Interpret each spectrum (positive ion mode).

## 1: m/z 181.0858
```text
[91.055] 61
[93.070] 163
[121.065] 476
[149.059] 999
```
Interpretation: The ion is C10H13O3+. (p = 1.00). Retention 261 s.
Peaks:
91.055: C7H7+
93.070: C7H9+
121.065: C8H9O+
149.059: C9H9O2+

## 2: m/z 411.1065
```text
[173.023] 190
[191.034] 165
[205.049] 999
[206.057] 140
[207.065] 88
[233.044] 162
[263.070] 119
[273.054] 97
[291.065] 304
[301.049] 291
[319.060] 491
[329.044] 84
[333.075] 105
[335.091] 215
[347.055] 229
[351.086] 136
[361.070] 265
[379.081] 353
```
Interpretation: Ion formula probably C22H19O8+. (p = 0.52). Retention 262 s.
Peaks:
191.034: C10H7O4+
205.049: C11H9O4+
206.057: C11H10O4+•
207.065: C11H11O4+
233.044: C12H9O5+
263.070: C17H11O3+
291.065: C18H11O4+
319.060: C19H11O5+
333.075: C20H13O5+
335.091: C20H15O5+
347.055: C20H11O6+
351.086: C20H15O6+
361.070: C21H13O6+
379.081: C21H15O7+

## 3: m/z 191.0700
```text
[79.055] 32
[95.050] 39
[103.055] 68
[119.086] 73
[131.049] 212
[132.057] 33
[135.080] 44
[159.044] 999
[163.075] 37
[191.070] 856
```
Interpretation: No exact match. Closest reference: Sinapyl alcohol, COc1cc(C=CCO)cc(OC)c1O ([M+H-H2O]+ 193.0859), shifted by -2.0157 (-H2). That gives C11H11O3+. The link is tentative. Retention 262 s.
Peaks:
79.055: C6H7+
95.050: C6H7O+
103.055: C8H7+
119.086: C9H11+
131.049: C9H7O+
135.080: C9H11O+
159.044: C10H7O2+
163.075: C10H11O2+
191.070: precursor

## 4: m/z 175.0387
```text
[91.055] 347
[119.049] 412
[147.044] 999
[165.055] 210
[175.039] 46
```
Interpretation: The ion is C10H7O3+. (p = 1.00). Retention 262 s.
Peaks:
91.055: C7H7+
119.049: C8H7O+
147.044: C9H7O2+
175.039: precursor

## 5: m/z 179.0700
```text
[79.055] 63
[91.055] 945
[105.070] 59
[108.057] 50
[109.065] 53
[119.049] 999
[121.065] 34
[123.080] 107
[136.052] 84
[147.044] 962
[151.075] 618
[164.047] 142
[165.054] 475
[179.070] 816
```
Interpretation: The ion is C10H11O3+. (p = 1.00). Retention 263 s.
Peaks:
79.055: C6H7+
91.055: C7H7+
105.070: C8H9+
109.065: C7H9O+
119.049: C8H7O+
123.080: C8H11O+
147.044: C9H7O2+
151.075: C9H11O2+
164.047: C9H8O3+•
165.054: C9H9O3+
179.070: precursor

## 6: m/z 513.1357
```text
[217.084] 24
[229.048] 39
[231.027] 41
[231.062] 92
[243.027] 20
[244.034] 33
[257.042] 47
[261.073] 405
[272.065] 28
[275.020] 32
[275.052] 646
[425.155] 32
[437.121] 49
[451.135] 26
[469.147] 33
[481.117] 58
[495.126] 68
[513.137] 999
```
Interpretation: Likely formula C24H26O11 ([M+Na]+, ion C24H26NaO11+). (p = 0.93). Retention 263 s.
Peaks:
229.048: C11H10NaO4+
231.027: C10H8NaO5+
231.062: C11H12NaO4+
257.042: C12H10NaO5+
261.073: C12H14NaO5+
275.020: C13H7O7+
275.052: C12H12NaO6+
437.121: C22H22NaO8+
469.147: C23H26NaO9+
495.126: C24H24NaO10+
513.137: precursor

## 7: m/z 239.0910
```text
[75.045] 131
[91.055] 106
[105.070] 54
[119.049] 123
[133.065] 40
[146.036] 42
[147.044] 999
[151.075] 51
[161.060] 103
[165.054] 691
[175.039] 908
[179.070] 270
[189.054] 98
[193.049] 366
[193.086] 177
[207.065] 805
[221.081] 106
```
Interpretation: Likely formula C12H14O5 ([M+H]+, ion C12H15O5+). (p = 0.86). Retention 263 s.
Peaks:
75.045: C3H7O2+
91.055: C7H7+
105.070: C8H9+
119.049: C8H7O+
147.044: C9H7O2+
151.075: C9H11O2+
161.060: C10H9O2+
165.054: C9H9O3+
175.039: C10H7O3+
179.070: C10H11O3+
189.054: C11H9O3+
193.049: C10H9O4+
193.086: C11H13O3+
207.065: C11H11O4+
221.081: C12H13O4+
Ranked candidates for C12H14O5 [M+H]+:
COC(=O)C1=C(C(=O)OC)C2(C)OC1C=C2C, p=0.06
COC(=O)C1=COC(OC)C2C(C)=CC(=O)C12 (in silico), p=0.04
CCC12C=CC(O1)C(C(=O)OC)=C2C(=O)OC, p=0.04
not listed, p=0.86

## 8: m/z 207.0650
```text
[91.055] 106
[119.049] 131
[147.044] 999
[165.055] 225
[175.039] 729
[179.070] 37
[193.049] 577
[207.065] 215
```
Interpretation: The ion is C11H11O4+. (p = 1.00). Retention 265 s.
Peaks:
91.055: C7H7+
119.049: C8H7O+
147.044: C9H7O2+
165.055: C9H9O3+
175.039: C10H7O3+
193.049: C10H9O4+
207.065: precursor

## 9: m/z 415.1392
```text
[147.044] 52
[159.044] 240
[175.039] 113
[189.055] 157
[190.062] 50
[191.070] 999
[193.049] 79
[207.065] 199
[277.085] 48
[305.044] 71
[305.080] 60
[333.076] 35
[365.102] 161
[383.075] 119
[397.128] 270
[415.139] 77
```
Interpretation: The ion is C22H23O8+. (p = 1.00). Retention 266 s.
Peaks:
147.044: C9H7O2+
159.044: C10H7O2+
175.039: C10H7O3+
189.055: C11H9O3+
191.070: C11H11O3+
193.049: C10H9O4+
207.065: C11H11O4+
277.085: C18H13O3+
305.080: C19H13O4+
365.102: C21H17O6+
397.128: C22H21O7+
415.139: precursor

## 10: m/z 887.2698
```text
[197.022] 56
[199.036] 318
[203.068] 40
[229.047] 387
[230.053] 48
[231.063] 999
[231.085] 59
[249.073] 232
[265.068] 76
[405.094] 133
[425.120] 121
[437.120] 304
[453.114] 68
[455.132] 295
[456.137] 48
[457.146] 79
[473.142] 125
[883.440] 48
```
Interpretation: No annotation. Retention 266 s.

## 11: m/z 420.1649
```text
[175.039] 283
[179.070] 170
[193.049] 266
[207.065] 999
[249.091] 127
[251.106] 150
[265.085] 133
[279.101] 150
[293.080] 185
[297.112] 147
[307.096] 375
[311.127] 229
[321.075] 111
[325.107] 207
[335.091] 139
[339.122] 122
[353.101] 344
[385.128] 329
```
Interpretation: Likely formula C21H22O8 ([M+NH4]+, ion C21H26NO8+). (p = 0.99). Retention 267 s.
Peaks:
175.039: C10H7O3+
179.070: C10H11O3+
193.049: C10H9O4+
207.065: C11H11O4+
251.106: C17H15O2+
321.075: C19H13O5+
325.107: C19H17O5+
335.091: C20H15O5+
353.101: C20H17O6+
385.128: C21H21O7+

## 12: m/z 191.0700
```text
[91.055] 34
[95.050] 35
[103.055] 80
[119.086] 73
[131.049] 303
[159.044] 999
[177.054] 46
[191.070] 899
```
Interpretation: The ion is C11H11O3+. (p = 1.00). Retention 268 s.
Peaks:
103.055: C8H7+
119.086: C9H11+
131.049: C9H7O+
159.044: C10H7O2+
177.054: C10H9O3+
191.070: precursor

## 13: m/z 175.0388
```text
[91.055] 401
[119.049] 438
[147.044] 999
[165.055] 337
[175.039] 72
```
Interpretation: The ion is C10H7O3+. (p = 1.00). Retention 268 s.
Peaks:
91.055: C7H7+
119.049: C8H7O+
147.044: C9H7O2+
175.039: precursor

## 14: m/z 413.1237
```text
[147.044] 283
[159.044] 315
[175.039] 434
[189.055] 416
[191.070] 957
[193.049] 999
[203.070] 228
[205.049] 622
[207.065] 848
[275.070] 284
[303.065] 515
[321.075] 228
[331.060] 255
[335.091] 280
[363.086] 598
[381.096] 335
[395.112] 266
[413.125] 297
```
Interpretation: The ion is C22H21O8+. (p = 0.98). Retention 268 s.
Peaks:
147.044: C9H7O2+
159.044: C10H7O2+
175.039: C10H7O3+
189.055: C11H9O3+
191.070: C11H11O3+
193.049: C10H9O4+
203.070: C12H11O3+
205.049: C11H9O4+
207.065: C11H11O4+
275.070: C18H11O3+
303.065: C19H11O4+
331.060: C20H11O5+
335.091: C20H15O5+
363.086: C21H15O6+
381.096: C21H17O7+
395.112: C22H19O7+
413.125: precursor

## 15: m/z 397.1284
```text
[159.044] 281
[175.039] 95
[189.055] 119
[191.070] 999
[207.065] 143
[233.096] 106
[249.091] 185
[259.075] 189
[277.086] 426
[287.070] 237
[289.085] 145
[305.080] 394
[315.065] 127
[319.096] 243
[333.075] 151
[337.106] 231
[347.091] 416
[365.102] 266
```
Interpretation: The ion is C22H21O7+. (p = 0.93). Retention 268 s.
Peaks:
159.044: C10H7O2+
175.039: C10H7O3+
189.055: C11H9O3+
191.070: C11H11O3+
207.065: C11H11O4+
233.096: C17H13O+
249.091: C17H13O2+
259.075: C18H11O2+
277.086: C18H13O3+
287.070: C19H11O3+
305.080: C19H13O4+
315.065: C20H11O4+
333.075: C20H13O5+
347.091: C21H15O5+
365.102: C21H17O6+

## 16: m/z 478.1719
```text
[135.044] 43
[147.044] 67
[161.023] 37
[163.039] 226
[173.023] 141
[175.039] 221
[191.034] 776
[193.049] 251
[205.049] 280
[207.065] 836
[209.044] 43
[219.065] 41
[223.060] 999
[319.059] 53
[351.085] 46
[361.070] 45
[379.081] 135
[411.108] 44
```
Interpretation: Likely formula C23H24O10 ([M+NH4]+, ion C23H28NO10+). (p = 0.98). Retention 269 s.
Peaks:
135.044: C8H7O2+
147.044: C9H7O2+
163.039: C9H7O3+
175.039: C10H7O3+
191.034: C10H7O4+
193.049: C10H9O4+
205.049: C11H9O4+
207.065: C11H11O4+
209.044: C10H9O5+
219.065: C12H11O4+
223.060: C11H11O5+
379.081: C21H15O7+
411.108: C22H19O8+

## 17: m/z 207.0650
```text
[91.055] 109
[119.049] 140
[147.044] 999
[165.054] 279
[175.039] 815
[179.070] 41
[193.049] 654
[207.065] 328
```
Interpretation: The ion is C11H11O4+. (p = 1.00). Retention 271 s.
Peaks:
91.055: C7H7+
119.049: C8H7O+
147.044: C9H7O2+
165.054: C9H9O3+
175.039: C10H7O3+
179.070: C10H11O3+
193.049: C10H9O4+
207.065: precursor

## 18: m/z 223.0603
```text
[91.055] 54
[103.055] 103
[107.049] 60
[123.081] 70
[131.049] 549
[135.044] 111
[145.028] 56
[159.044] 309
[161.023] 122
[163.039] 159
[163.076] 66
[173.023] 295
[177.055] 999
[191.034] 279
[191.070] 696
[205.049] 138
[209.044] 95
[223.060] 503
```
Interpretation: The ion is C11H11O5+. (p = 1.00) May be an in-source fragment of scan 16. Retention 272 s.
Peaks:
91.055: C7H7+
103.055: C8H7+
107.049: C7H7O+
123.081: C8H11O+
131.049: C9H7O+
135.044: C8H7O2+
145.028: C9H5O2+
159.044: C10H7O2+
161.023: C9H5O3+
163.039: C9H7O3+
177.055: C10H9O3+
191.034: C10H7O4+
205.049: C11H9O4+
209.044: C10H9O5+
223.060: precursor

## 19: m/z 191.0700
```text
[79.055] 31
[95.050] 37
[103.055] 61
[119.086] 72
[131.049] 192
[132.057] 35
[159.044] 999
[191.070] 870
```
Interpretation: Level 3: related to the [M+H-H2O]+ ion of Sinapyl alcohol, COc1cc(C=CCO)cc(OC)c1O, with -H2 (-2.0157 Da). Ion formula C11H11O3+. The formula is firmer than the structure. Co-elutes with scan 18, which gives this ion as a fragment: possibly formed in the source. Retention 274 s.
Peaks:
79.055: C6H7+
95.050: C6H7O+
103.055: C8H7+
119.086: C9H11+
131.049: C9H7O+
159.044: C10H7O2+
191.070: precursor

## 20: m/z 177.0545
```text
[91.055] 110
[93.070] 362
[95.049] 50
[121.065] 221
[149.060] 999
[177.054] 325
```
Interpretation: The ion is C10H9O3+. Class: Benzofurans. (p = 1.00). Retention 274 s.
Peaks:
91.055: C7H7+
93.070: C7H9+
95.049: C6H7O+
121.065: C8H9O+
149.060: C9H9O2+
177.054: precursor

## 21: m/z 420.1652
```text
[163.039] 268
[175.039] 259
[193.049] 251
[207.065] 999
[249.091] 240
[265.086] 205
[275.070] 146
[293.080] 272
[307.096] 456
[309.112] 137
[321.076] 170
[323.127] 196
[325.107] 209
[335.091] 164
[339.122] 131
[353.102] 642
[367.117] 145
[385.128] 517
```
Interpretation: Likely formula C21H22O8 ([M+NH4]+, ion C21H26NO8+). (p = 0.99). Retention 274 s.
Peaks:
163.039: C9H7O3+
175.039: C10H7O3+
193.049: C10H9O4+
207.065: C11H11O4+
293.080: C18H13O4+
307.096: C19H15O4+
309.112: C19H17O4+
321.076: C19H13O5+
323.127: C20H19O4+
325.107: C19H17O5+
335.091: C20H15O5+
339.122: C20H19O5+
353.102: C20H17O6+
367.117: C21H19O6+
385.128: C21H21O7+

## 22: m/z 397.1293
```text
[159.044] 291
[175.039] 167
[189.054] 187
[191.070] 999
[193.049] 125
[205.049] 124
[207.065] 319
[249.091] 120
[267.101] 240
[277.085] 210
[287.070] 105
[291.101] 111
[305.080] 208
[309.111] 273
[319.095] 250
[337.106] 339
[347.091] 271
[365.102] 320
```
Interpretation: The ion is C22H21O7+. (p = 0.97). Retention 274 s.
Peaks:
159.044: C10H7O2+
175.039: C10H7O3+
189.054: C11H9O3+
191.070: C11H11O3+
193.049: C10H9O4+
205.049: C11H9O4+
207.065: C11H11O4+
249.091: C17H13O2+
267.101: C17H15O3+
287.070: C19H11O3+
291.101: C19H15O3+
347.091: C21H15O5+
365.102: C21H17O6+

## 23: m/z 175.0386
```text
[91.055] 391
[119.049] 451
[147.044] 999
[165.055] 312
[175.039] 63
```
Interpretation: The ion is C10H7O3+. (p = 1.00). Retention 274 s.
Peaks:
91.055: C7H7+
119.049: C8H7O+
147.044: C9H7O2+
175.039: precursor

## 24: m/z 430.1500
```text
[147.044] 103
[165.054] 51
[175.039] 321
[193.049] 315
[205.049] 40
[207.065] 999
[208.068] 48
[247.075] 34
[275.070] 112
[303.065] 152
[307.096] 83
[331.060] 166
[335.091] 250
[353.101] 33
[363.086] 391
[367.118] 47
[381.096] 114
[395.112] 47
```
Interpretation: The ion is C22H24NO8+. (p = 0.98). Retention 275 s.
Peaks:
147.044: C9H7O2+
165.054: C9H9O3+
175.039: C10H7O3+
193.049: C10H9O4+
207.065: C11H11O4+
303.065: C19H11O4+
307.096: C19H15O4+
331.060: C20H11O5+
335.091: C20H15O5+
363.086: C21H15O6+
367.118: C21H19O6+
381.096: C21H17O7+

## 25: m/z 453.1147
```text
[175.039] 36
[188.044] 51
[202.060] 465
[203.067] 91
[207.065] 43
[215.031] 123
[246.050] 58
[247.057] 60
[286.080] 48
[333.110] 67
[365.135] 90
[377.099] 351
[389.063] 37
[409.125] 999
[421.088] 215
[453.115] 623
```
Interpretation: Likely formula C22H22O9 ([M+Na]+, ion C22H22NaO9+). (p = 0.96). Retention 276 s.
Peaks:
202.060: C10H11NaO3+•
207.065: C11H11O4+
215.031: C10H8NaO4+
333.110: C19H18NaO4+
365.135: C20H22NaO5+
377.099: C20H18NaO6+
409.125: C21H22NaO7+
453.115: precursor

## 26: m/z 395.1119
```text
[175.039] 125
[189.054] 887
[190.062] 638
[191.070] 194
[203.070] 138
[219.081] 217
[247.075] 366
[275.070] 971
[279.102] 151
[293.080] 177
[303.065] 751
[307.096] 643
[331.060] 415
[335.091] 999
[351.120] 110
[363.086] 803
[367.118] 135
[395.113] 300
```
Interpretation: The ion is C22H19O7+. (p = 0.94). Retention 276 s.
Peaks:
175.039: C10H7O3+
189.054: C11H9O3+
190.062: C11H10O3+•
191.070: C11H11O3+
219.081: C16H11O+
247.075: C17H11O2+
275.070: C18H11O3+
279.102: C18H15O3+
303.065: C19H11O4+
331.060: C20H11O5+
335.091: C20H15O5+
363.086: C21H15O6+
367.118: C21H19O6+
395.113: precursor

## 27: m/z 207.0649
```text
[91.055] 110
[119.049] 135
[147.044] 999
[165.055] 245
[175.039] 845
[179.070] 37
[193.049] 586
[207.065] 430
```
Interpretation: The ion is C11H11O4+. (p = 1.00). Retention 276 s.
Peaks:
91.055: C7H7+
119.049: C8H7O+
147.044: C9H7O2+
165.055: C9H9O3+
175.039: C10H7O3+
193.049: C10H9O4+
207.065: precursor

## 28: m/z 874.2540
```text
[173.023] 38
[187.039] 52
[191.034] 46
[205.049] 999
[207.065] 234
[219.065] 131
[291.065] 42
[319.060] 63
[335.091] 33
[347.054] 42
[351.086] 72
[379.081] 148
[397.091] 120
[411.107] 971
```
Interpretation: Not annotated. Retention 276 s.

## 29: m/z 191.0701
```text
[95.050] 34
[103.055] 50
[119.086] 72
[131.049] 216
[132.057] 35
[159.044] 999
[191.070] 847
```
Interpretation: Level 3: related to the [M+H-H2O]+ ion of Sinapyl alcohol, COc1cc(C=CCO)cc(OC)c1O, with -H2 (-2.0157 Da). Ion formula C11H11O3+. The scaffold is a hypothesis. Possibly an in-source product of scan 26. Retention 279 s.
Peaks:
95.050: C6H7O+
103.055: C8H7+
119.086: C9H11+
131.049: C9H7O+
159.044: C10H7O2+
191.070: precursor

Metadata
Sample origin: Stachytarpheta cayennensis
Acquired on: Q Exactive
Latitude and longitude as deposited: 21.64 N, 158.05 W
Extract: methanol-water (4:1)
Material: plant
Method: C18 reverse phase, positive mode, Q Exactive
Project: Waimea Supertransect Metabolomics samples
